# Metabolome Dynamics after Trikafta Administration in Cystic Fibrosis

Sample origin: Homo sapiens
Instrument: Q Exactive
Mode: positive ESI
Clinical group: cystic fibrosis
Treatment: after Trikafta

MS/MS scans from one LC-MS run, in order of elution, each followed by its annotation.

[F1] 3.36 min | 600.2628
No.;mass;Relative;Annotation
1;70.0288;103;C3H4NO+
2;70.0652;50;C4H8N+
3;84.0444;317;C4H6NO+
4;86.0964;1000;C5H12N+
5;87.0553;84;C3H7N2O+
6;102.0549;35;
7;130.0498;46;C5H8NO3+
8;136.0393;88;C7H6NO2+
9;139.0503;29;
10;181.0608;70;C8H9N2O3+
11;183.1126;61;C9H15N2O2+
12;185.0557;78;C7H9N2O4+
13;203.0662;40;
14;226.0820;73;C9H12N3O4+
15;228.0497;41;C9H10NO6+
16;228.1340;72;C10H18N3O3+
17;244.0931;35;
18;245.0765;164;C9H13N2O6+
19;262.1031;167;C9H16N3O6+
20;294.1450;73;C14H20N3O4+
21;311.1711;88;
22;339.1659;129;
23;358.1590;31;
24;391.1598;49;C17H27O10+
25;408.1867;63;
26;453.2087;42;
27;454.1924;120;C19H28N5O8+
28;582.2525;32;
ID: Likely formula C24H37N7O11 ([M+H]+, ion C24H38N7O11+).

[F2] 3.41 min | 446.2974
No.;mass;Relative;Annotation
1;55.0545;25;
2;60.0446;83;C2H6NO+
3;70.0652;94;C4H8N+
4;72.0808;293;C4H10N+
5;84.0808;1000;C5H10N+
6;86.0964;73;C5H12N+
7;87.0553;80;C3H7N2O+
8;101.1073;35;
9;114.0914;86;C6H12NO+
10;129.1022;909;C6H13N2O+
11;130.0869;29;
12;147.1130;54;C6H15N2O2+
13;159.1128;281;C7H15N2O2+
14;187.1075;22;
15;243.1706;46;C12H23N2O3+
16;260.1967;289;C12H26N3O3+
17;315.2026;26;
18;446.2969;580;C20H40N5O6+ precursor
ID: Likely formula C20H39N5O6 ([M+H]+, ion C20H40N5O6+).

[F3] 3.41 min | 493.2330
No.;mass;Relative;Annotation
1;56.0497;406;C3H6N+
2;61.0108;277;C2H5S+
3;70.0652;199;C4H8N+
4;71.0856;87;C5H11+
5;72.0808;164;C4H10N+
6;74.0600;534;C3H8NO+
7;84.0444;264;C4H6NO+
8;84.0809;72;C5H10N+
9;86.0964;598;C5H12N+
10;87.0554;47;C3H7N2O+
11;98.0964;87;C6H12N+
12;102.0550;93;C4H8NO2+
13;104.0529;521;C4H10NS+
14;124.1122;74;C8H14N+
15;130.0499;177;C5H8NO3+
16;148.0605;387;C5H10NO4+
17;169.1334;48;C9H17N2O+
18;172.1154;467;C9H18NS+
19;215.1393;47;C10H19N2O3+
20;217.1369;574;C10H21N2OS+
21;231.0976;184;C9H15N2O5+
22;245.1318;260;
23;249.1079;1000;C9H17N2O6+
24;344.1815;53;C15H26N3O6+
25;346.1788;164;C15H28N3O4S+
26;362.1906;51;C19H28N3O2S+
27;475.2222;227;C20H35N4O7S+ (H2O lost)
28;493.2300;91;C20H37N4O8S+ precursor
ID: Likely formula C20H36N4O8S ([M+H]+, ion C20H37N4O8S+).
Candidates for C20H36N4O8S [M+H]+, with the chance of each: CSCCC(N)C(=O)NC(CC(C)C)C(=O)NC(C(=O)NC(CCC(=O)O)C(=O)O)C(C)O (in silico) (0.09) | CCC(C)C(NC(=O)C(N)CCSC)C(=O)NC(C(=O)NC(CCC(=O)O)C(=O)O)C(C)O (in silico) (0.07) | other (0.84)

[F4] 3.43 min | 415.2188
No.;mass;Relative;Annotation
1;70.0652;1000;C4H8N+
2;72.0808;39;
3;84.0807;22;
4;86.0964;99;C5H12N+
5;129.1022;21;
6;132.1016;22;
7;141.0660;22;
8;141.1022;194;C7H13N2O+
9;169.0971;159;C8H13N2O2+
10;169.1336;37;
11;197.1287;33;
12;247.1284;28;
13;284.1239;101;C12H18N3O5+
14;415.2165;151;C18H31N4O7+ precursor
ID: Likely formula C18H30N4O7 ([M+H]+, ion C18H31N4O7+).

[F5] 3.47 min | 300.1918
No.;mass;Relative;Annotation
1;70.0652;1000;C4H8N+
2;86.0964;28;
3;132.1020;25;
4;141.1022;174;C7H13N2O+
5;169.0971;230;C8H13N2O2+
6;203.1391;39;
7;300.1915;137;C14H26N3O4+ precursor
ID: Likely formula C14H25N3O4 ([M+H]+, ion C14H26N3O4+).
Candidates for C14H25N3O4 [M+H]+, with the chance of each: Ala-Ile-Pro, CCC(C)C(NC(=O)C(C)N)C(=O)N1CCCC1C(=O)O (0.20) | Ala-Leu-Pro, CC(C)CC(NC(=O)C(C)N)C(=O)N1CCCC1C(=O)O (0.07) | other (0.73)

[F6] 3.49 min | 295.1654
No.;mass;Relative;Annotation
1;86.0964;45;C5H12N+
2;91.0542;192;C7H7+
3;119.0492;139;C8H7O+
4;121.0647;25;
5;136.0757;1000;C8H10NO+
6;249.1593;21;
7;295.1650;73;C15H23N2O4+ precursor
ID: [M+H]+ of C15H22N2O4: H-Tyr-Leu-OH, CC(C)CC(NC(=O)C(N)Cc1ccc(O)cc1)C(=O)O, or an isomer much like it. Likely class: Carboxylic acids and derivatives.
Candidates for C15H22N2O4 [M+H]+, with the chance of each: H-Tyr-Leu-OH, CC(C)CC(NC(=O)C(N)Cc1ccc(O)cc1)C(=O)O (0.40) | H-Tyr-Ile-OH, CCC(C)C(NC(=O)C(N)Cc1ccc(O)cc1)C(=O)O (0.09) | other (0.51)

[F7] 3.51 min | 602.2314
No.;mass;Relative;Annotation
1;56.0497;34;
2;60.0446;35;
3;70.0288;91;C3H4NO+
4;70.0651;374;C4H8N+
5;72.0808;150;C4H10N+
6;74.0600;45;C3H8NO+
7;84.0443;193;C4H6NO+
8;84.0807;254;C5H10N+
9;86.0964;1000;C5H12N+
10;88.0392;100;C3H6NO2+
11;102.0550;47;C4H8NO2+
12;115.0868;40;
13;129.1022;265;C6H13N2O+
14;130.0500;70;C5H8NO3+
15;136.0390;35;
16;148.0603;88;C5H10NO4+
17;181.0611;36;
18;183.1131;35;
19;185.0554;78;C7H9N2O4+
20;212.1022;34;
21;229.1179;58;C10H17N2O4+
22;245.0763;107;C9H13N2O6+
23;263.0872;201;C9H15N2O7+
24;312.1555;37;
25;340.1497;101;C15H22N3O6+
26;409.1719;68;C18H25N4O7+
27;454.3378;30;
28;455.1768;124;
ID: Likely formula C24H35N5O13 ([M+H]+, ion C24H36N5O13+).

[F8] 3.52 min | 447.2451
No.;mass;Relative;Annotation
1;55.0545;85;C4H7+
2;56.0496;31;
3;70.0651;79;C4H8N+
4;72.0808;1000;C4H10N+
5;74.0600;200;C3H8NO+
6;84.0444;71;C4H6NO+
7;84.0808;38;
8;86.0964;353;C5H12N+
9;88.0393;57;C3H6NO2+
10;128.1070;152;C7H14NO+
11;129.0658;60;C5H9N2O2+
12;132.1019;107;C6H14NO2+
13;138.0913;29;
14;141.1023;38;
15;171.0762;74;C7H11N2O3+
16;173.1284;188;C8H17N2O2+
17;183.1127;61;C9H15N2O2+
18;189.0870;64;C7H13N2O4+
19;201.1233;293;C9H17N2O3+
20;217.0817;97;C8H13N2O5+
21;229.1179;30;
22;247.1286;269;C10H19N2O5+
23;261.1443;37;
24;298.1397;82;C13H20N3O5+
25;316.1499;83;C13H22N3O6+
26;348.1756;83;C14H26N3O7+ (C5H9NO lost)
27;429.2342;38;
28;447.2449;60;C19H35N4O8+ precursor
ID: Likely formula C19H34N4O8 ([M+H]+, ion C19H35N4O8+).

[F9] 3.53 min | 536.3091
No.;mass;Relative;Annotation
1;70.0652;91;C4H8N+
2;72.0808;22;
3;84.0444;47;C4H6NO+
4;84.0808;763;C5H10N+
5;86.0964;78;C5H12N+
6;101.1074;24;
7;111.0918;23;
8;120.0808;267;C8H10N+
9;129.1022;1000;C6H13N2O+
10;132.1017;26;
11;197.1285;32;
12;231.1495;33;
13;240.1338;26;
14;243.1338;41;C11H19N2O4+
15;276.1706;259;C15H22N3O2+
16;286.1384;37;
17;389.2402;32;
18;405.2124;103;C20H29N4O5+
19;536.3075;394;C26H42N5O7+ precursor
ID: Likely formula C26H41N5O7 ([M+H]+, ion C26H42N5O7+). Likely class: Polypeptides.
Candidates for C26H41N5O7 [M+H]+, with the chance of each: CC(C)CC(NC(=O)C(CCC(=O)O)NC(=O)C(CCCCN)NC(=O)C(N)Cc1ccccc1)C(=O)O (in silico) (0.07) | CCC(C)C(NC(=O)C(CCC(=O)O)NC(=O)C(CCCCN)NC(=O)C(N)Cc1ccccc1)C(=O)O (in silico) (0.03) | other (0.90)

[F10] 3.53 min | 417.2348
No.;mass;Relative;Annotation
1;55.0545;34;
2;69.0700;56;C5H9+
3;70.0652;28;
4;72.0808;401;C4H10N+
5;86.0964;1000;C5H12N+
6;141.1022;20;
7;156.1023;21;
8;169.0971;39;
9;187.1079;54;C8H15N2O3+
10;201.1235;107;C9H17N2O3+
11;203.1391;212;C9H19N2O3+
12;215.1027;96;C9H15N2O4+
13;229.1181;43;C10H17N2O4+
14;328.1863;53;C15H26N3O5+ (C3H7NO2 lost)
ID: Likely formula C18H32N4O7 ([M+H]+, ion C18H33N4O7+).

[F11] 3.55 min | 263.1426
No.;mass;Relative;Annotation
1;56.0497;543;C3H6N+
2;61.0108;324;C2H5S+
3;74.0600;45;C3H8NO+
4;86.0964;121;C5H12N+
5;104.0528;1000;C4H10NS+
6;110.0713;31;
7;132.1019;47;C6H14NO2+
8;215.1389;78;C10H19N2O3+ (CH4S lost)
9;217.1367;29;
10;263.1421;126;C11H23N2O3S+ precursor
ID: Likely formula C11H22N2O3S ([M+H]+, ion C11H23N2O3S+).
Candidates for C11H22N2O3S [M+H]+, with the chance of each: methionylisoleucine, CCC(C)C(NC(=O)C(N)CCSC)C(=O)O (0.42) | Met-Leu, CSCCC(N)C(=O)NC(CC(C)C)C(=O)O (0.17) | other (0.41)

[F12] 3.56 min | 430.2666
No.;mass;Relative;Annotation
1;55.0545;79;C4H7+
2;56.0497;38;
3;70.0652;60;C4H8N+
4;72.0808;1000;C4H10N+
5;83.0603;211;C4H7N2+
6;84.0443;651;C4H6NO+
7;84.0807;66;C5H10N+
8;86.0964;392;C5H12N+
9;89.0709;194;C3H9N2O+
10;101.0709;735;C4H9N2O+
11;129.0662;31;
12;129.1021;41;C6H13N2O+
13;132.1019;179;C6H14NO2+
14;143.1179;225;C7H15N2O+
15;166.0501;61;C8H8NO3+
16;171.1127;237;C8H15N2O2+
17;183.0765;78;C8H11N2O3+
18;188.1392;25;
19;196.1444;46;C10H18N3O+
20;197.1284;176;C10H17N2O2+
21;200.1029;155;C8H14N3O3+
22;242.1495;485;C11H20N3O3+
23;243.1337;298;C11H19N2O4+
24;260.1600;342;C11H22N3O4+
25;299.1711;258;C13H23N4O4+
26;314.1705;23;
27;331.1968;90;C14H27N4O5+ (C5H9NO lost)
28;430.2655;69;C19H36N5O6+ precursor
ID: Likely formula C19H35N5O6 ([M+H]+, ion C19H36N5O6+).

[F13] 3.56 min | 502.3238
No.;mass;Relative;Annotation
1;56.0498;37;
2;70.0651;89;C4H8N+
3;72.0808;227;C4H10N+
4;83.0603;52;C4H7N2+
5;84.0444;154;C4H6NO+
6;84.0808;1000;C5H10N+
7;85.0840;74;
8;86.0964;416;C5H12N+
9;101.0710;65;C4H9N2O+
10;101.1073;46;C5H13N2+
11;110.0714;48;C5H8N3+
12;129.1022;750;C6H13N2O+
13;130.1061;40;
14;132.1019;45;C6H14NO2+
15;143.0811;33;
16;196.1450;34;
17;197.1286;36;
18;205.0977;43;C11H13N2O2+
19;222.1236;64;C11H16N3O2+
20;239.1498;64;
21;240.1339;222;C11H18N3O3+
22;242.1495;84;C11H20N3O3+
23;258.1429;52;
24;261.1439;51;C11H21N2O5+
25;353.2149;34;
26;355.2330;40;
27;371.2268;99;
28;484.3151;46;
ID: Likely formula C23H43N5O7 ([M+H]+, ion C23H44N5O7+).

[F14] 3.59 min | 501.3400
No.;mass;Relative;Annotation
1;56.0497;39;
2;70.0652;112;C4H8N+
3;72.0808;98;C4H10N+
4;83.0604;99;C4H7N2+
5;84.0444;164;C4H6NO+
6;84.0808;1000;C5H10N+
7;86.0964;354;C5H12N+
8;101.0710;111;C4H9N2O+
9;101.1074;56;C5H13N2+
10;110.0714;94;C5H8N3+
11;129.0660;40;C5H9N2O2+
12;129.1023;467;C6H13N2O+
13;132.1019;69;C6H14NO2+
14;136.0758;41;C8H10NO+
15;177.1019;32;
16;196.1449;59;C10H18N3O+
17;197.1281;52;C10H17N2O2+
18;205.0972;84;C11H13N2O2+
19;214.1549;36;
20;218.1132;32;
21;239.1503;95;C11H19N4O2+
22;240.1335;92;C11H18N3O3+
23;242.1498;63;C11H20N3O3+
24;257.1605;46;C11H21N4O3+
25;355.2336;46;C17H31N4O4+
26;370.2437;48;C17H32N5O4+
27;373.2440;41;C17H33N4O5+
28;501.3395;586;C23H45N6O6+ precursor
ID: Likely formula C23H44N6O6 ([M+H]+, ion C23H45N6O6+).

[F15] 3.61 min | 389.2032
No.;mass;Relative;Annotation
1;56.0497;36;
2;60.0446;354;C2H6NO+
3;70.0652;51;C4H8N+
4;72.0808;113;C4H10N+
5;83.0604;146;C4H7N2+
6;84.0444;1000;C4H6NO+
7;86.0964;489;C5H12N+
8;87.0552;36;
9;101.0710;601;C4H9N2O+
10;102.0551;155;C4H8NO2+
11;112.0394;484;C5H6NO2+
12;120.0808;41;C8H10N+
13;129.0659;598;C5H9N2O2+
14;130.0498;135;C5H8NO3+
15;132.1019;211;C6H14NO2+
16;153.0659;48;C7H9N2O2+
17;181.0611;45;C8H9N2O3+
18;196.1441;49;C10H18N3O+
19;197.1285;170;C10H17N2O2+
20;198.0871;54;C8H12N3O3+
21;212.1027;55;C9H14N3O3+
22;240.0977;514;C10H14N3O4+
23;242.1496;266;C11H20N3O3+
24;243.1338;285;C11H19N2O4+
25;258.1081;85;C10H16N3O5+
26;260.1604;99;C11H22N3O4+
27;354.1652;47;C16H24N3O6+ (H2O + NH3 lost)
28;371.1924;57;C16H27N4O6+ (H2O lost)
ID: Likely formula C16H28N4O7 ([M+H]+, ion C16H29N4O7+).

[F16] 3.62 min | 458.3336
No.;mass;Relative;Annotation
1;55.0544;39;
2;56.0498;24;
3;60.0446;20;
4;70.0652;264;C4H8N+
5;71.0685;25;
6;72.0808;397;C4H10N+
7;84.0443;74;C4H6NO+
8;84.0808;1000;C5H10N+
9;86.0964;205;C5H12N+
10;101.0708;42;C4H9N2O+
11;101.1076;63;C5H13N2+
12;110.0712;62;C5H8N3+
13;115.0867;37;
14;120.0809;44;C8H10N+
15;129.1022;727;C6H13N2O+
16;132.1020;51;C6H14NO2+
17;138.1279;34;
18;159.0920;22;
19;171.1493;37;
20;183.1491;175;C10H19N2O+
21;199.1436;35;
22;210.1597;43;C11H20N3O+
23;228.1706;104;C11H22N3O2+
24;231.1696;56;C11H23N2O3+
25;299.2447;20;
26;327.2397;73;C16H31N4O3+
27;458.3328;498;C22H44N5O5+ precursor
ID: Likely formula C22H43N5O5 ([M+H]+, ion C22H44N5O5+).

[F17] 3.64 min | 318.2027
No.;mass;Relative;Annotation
1;55.0546;32;
2;60.0446;289;C2H6NO+
3;69.0700;49;C5H9+
4;72.0808;666;C4H10N+
5;86.0964;792;C5H12N+
6;87.0553;141;C3H7N2O+
7;114.0914;183;C6H12NO+
8;118.0864;75;C5H12NO2+
9;120.0810;33;
10;132.1020;61;C6H14NO2+
11;159.1128;1000;C7H15N2O2+
12;173.1284;132;C8H17N2O2+
13;187.1077;394;C8H15N2O3+
14;201.1235;185;C9H17N2O3+
15;205.1183;189;C8H17N2O4+
16;318.2026;23;C14H28N3O5+ precursor
ID: Likely formula C14H27N3O5 ([M+H]+, ion C14H28N3O5+).

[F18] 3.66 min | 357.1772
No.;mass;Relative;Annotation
1;56.0495;22;
2;69.0701;53;C5H9+
3;70.0288;48;C3H4NO+
4;70.0651;49;C4H8N+
5;72.0806;21;
6;84.0444;1000;C4H6NO+
7;86.0964;940;C5H12N+
8;87.0553;118;C3H7N2O+
9;98.0238;23;
10;110.0238;51;C5H4NO2+
11;115.0502;30;
12;132.1020;316;C6H14NO2+
13;138.0912;38;
14;139.0501;122;C6H7N2O2+
15;141.1034;24;
16;155.0829;27;
17;155.1183;53;C8H15N2O+
18;166.0864;41;C9H12NO2+
19;181.0607;154;C8H9N2O3+
20;183.1128;89;C9H15N2O2+
21;198.0899;27;
22;209.0553;82;C9H9N2O4+
23;226.0822;125;C9H12N3O4+
24;294.1147;26;
25;294.1512;346;
ID: Likely formula C15H24N4O6 ([M+H]+, ion C15H25N4O6+).

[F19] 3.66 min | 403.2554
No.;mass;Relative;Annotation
1;55.0546;84;C4H7+
2;56.0497;87;C3H6N+
3;58.0654;81;C3H8N+
4;70.0652;215;C4H8N+
5;71.0685;51;
6;72.0808;1000;C4H10N+
7;74.0600;604;C3H8NO+
8;84.0444;52;C4H6NO+
9;86.0964;515;C5H12N+
10;87.0997;95;
11;100.0757;75;C5H10NO+
12;132.1020;153;C6H14NO2+
13;143.1180;208;C7H15N2O+
14;145.0972;57;C6H13N2O2+
15;169.1337;50;C9H17N2O+
16;171.1128;234;C8H15N2O2+
17;173.0922;96;C7H13N2O3+
18;175.1188;55;C6H15N4O2+
19;187.1440;73;C9H19N2O2+
20;197.1282;73;C10H17N2O2+
21;215.1390;240;C10H19N2O3+
22;233.1495;574;C10H21N2O4+
23;243.1338;87;C11H19N2O4+
24;272.1578;148;
25;286.1759;153;C13H24N3O4+
26;288.2023;60;
27;289.2061;144;
28;385.2438;276;C18H33N4O5+ (H2O lost)
ID: Likely formula C18H34N4O6 ([M+H]+, ion C18H35N4O6+).

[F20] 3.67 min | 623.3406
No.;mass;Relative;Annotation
1;56.0497;41;C3H6N+
2;70.0652;82;C4H8N+
3;72.0809;33;
4;74.0600;52;C3H8NO+
5;84.0445;56;C4H6NO+
6;84.0808;792;C5H10N+
7;86.0964;125;C5H12N+
8;101.1075;25;
9;110.0715;31;
10;111.0917;27;
11;120.0808;285;C8H10N+
12;129.0659;23;
13;129.1022;1000;C6H13N2O+
14;132.1020;27;
15;151.0869;31;
16;171.0764;29;
17;189.0872;31;
18;217.0819;40;
19;231.1501;30;
20;276.1702;174;C15H22N3O2+
21;377.2172;37;
22;492.2453;36;
23;605.3287;44;C29H45N6O8+ (H2O lost)
24;623.3389;501;C29H47N6O9+ precursor
ID: Likely formula C29H46N6O9 ([M+H]+, ion C29H47N6O9+). Likely class: Carboxylic acids and derivatives.
Candidates for C29H46N6O9 [M+H]+, with the chance of each: CC(C)CC(NC(=O)C(CC(=O)O)NC(=O)C(NC(=O)C(CCCCN)NC(=O)C(N)Cc1ccccc1)C(C)O)C(=O)O (in silico) (0.19) | other (0.81)
